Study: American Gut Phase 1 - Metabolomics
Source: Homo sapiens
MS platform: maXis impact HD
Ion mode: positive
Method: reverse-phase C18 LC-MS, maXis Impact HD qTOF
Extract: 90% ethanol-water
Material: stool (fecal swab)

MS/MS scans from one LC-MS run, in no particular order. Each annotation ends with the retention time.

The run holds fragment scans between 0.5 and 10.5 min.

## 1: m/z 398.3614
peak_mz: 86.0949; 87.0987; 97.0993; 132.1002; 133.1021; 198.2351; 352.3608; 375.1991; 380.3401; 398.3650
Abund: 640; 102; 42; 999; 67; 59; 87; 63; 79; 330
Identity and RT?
Level 3: C24H47NO3 | [M+H]+ | CCCCCCCCCCCCCCCCCC(=O)NC(CC(C)C)C(=O)O or isomer Branching and double-bond position are not determined by this spectrum. Elutes at 484 s.
Annotated peaks: 398.3650 = C24H48NO3+ precursor; 132.1002 = C6H14NO2+; 97.0993 = C7H13+; 86.0949 = C5H12N+

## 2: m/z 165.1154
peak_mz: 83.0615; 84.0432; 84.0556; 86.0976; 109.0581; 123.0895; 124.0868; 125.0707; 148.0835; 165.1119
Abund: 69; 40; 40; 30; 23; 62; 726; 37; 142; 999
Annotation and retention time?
Ion formula C8H13N4+; adduct and structure open. Confidence 0.91. Elutes at 603 s.
Annotated peaks: 165.1119 = C8H13N4+ precursor; 124.0868 = C6H10N3+; 123.0895 = C7H11N2+; 84.0556 = C3H6N3+; 83.0615 = C4H7N2+

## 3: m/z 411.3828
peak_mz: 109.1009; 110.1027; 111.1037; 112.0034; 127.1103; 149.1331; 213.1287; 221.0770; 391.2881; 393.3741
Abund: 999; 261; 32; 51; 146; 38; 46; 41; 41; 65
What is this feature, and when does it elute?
Ion formula C26H51O3+; adduct and structure open. Likely class: Fatty Acyls. Confidence 1.00. Elutes at 502 s.
Annotated peaks: 393.3741 = C26H49O2+; 127.1103 = C8H15O+; 109.1009 = C8H13+

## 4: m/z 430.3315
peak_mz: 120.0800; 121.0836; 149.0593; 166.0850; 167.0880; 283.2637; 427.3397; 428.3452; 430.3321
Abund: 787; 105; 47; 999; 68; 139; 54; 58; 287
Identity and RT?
Ion C27H44NO3+, likely [M+H]+ of C27H43NO3; structure open. Likely class: Carboxylic acids and derivatives. Confidence 0.97. Elutes at 458 s.
Annotated peaks: 430.3321 = C27H44NO3+ precursor; 283.2637 = C18H35O2+; 166.0850 = C9H12NO2+; 149.0593 = C9H9O2+; 120.0800 = C8H10N+

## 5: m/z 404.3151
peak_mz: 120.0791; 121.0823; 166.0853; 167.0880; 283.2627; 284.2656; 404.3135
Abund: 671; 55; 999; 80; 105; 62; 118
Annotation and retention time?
Phe-C16:0, C25H41NO3, [M+H]+, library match (level 2). SMILES CCCCCCCCCCCCCCCC(=O)NC(Cc1ccccc1)C(=O)O Chain isomers are possible. Elutes at 452 s.
Annotated peaks: 404.3135 = C25H42NO3+ precursor; 283.2627 = C18H35O2+; 166.0853 = C9H12NO2+; 120.0791 = C8H10N+

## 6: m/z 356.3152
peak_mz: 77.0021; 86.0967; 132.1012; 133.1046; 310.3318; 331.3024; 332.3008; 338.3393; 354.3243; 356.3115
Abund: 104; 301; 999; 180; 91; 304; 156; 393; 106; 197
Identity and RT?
Ion C21H42NO3+, likely [M+H]+ of C21H41NO3; structure open. Likely class: Carboxylic acids and derivatives. Confidence 0.92. Elutes at 432 s.
Annotated peaks: 356.3115 = C21H42NO3+ precursor; 132.1012 = C6H14NO2+; 86.0967 = C5H12N+

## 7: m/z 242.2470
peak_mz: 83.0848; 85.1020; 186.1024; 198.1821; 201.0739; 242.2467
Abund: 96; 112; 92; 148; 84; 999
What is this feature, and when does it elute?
Ion formula C15H32NO+; adduct and structure open. Confidence 0.93. Elutes at 456 s.
Annotated peaks: 242.2467 = C15H32NO+ precursor; 198.1821 = C12H24NO+; 85.1020 = C6H13+; 83.0848 = C6H11+
Chance of each structure for C15H31NO [M+H]+: 6-Acetamidotridecane, CCCCCCCC(CCCCC)NC(C)=O, p=0.07; Pentadecanamide, CCCCCCCCCCCCCCC(N)=O, p=0.03; none of these, p=0.90
